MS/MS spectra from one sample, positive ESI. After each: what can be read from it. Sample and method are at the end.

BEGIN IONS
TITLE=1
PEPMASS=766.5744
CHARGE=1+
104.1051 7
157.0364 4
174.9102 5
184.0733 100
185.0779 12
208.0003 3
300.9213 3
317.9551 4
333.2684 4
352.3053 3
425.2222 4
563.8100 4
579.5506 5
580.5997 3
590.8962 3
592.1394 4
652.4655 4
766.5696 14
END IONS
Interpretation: Ion formula C44H81NO7P+; adduct and structure open. Likely class: Glycerophospholipids. Elutes at 418 s.

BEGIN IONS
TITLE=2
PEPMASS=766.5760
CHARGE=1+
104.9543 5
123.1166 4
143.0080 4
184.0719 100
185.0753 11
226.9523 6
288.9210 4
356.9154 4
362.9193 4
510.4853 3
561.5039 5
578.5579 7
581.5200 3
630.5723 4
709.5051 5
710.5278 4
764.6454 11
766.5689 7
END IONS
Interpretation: Ion formula C44H81NO7P+; adduct and structure open. Likely class: Glycerophospholipids. Elutes at 524 s.

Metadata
Study organism: Bryozoan and Tunicates
Acquired on: maXis
Study design: Extracts of bryozoan and tunicate invertebrates from a reef were profiled by UPLC-MS/MS for molecular networking.
Preparation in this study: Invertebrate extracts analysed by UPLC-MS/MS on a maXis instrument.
This injection: material: invertebrate extract (bryozoan or tunicate); method: UPLC-MS/MS, maXis
Data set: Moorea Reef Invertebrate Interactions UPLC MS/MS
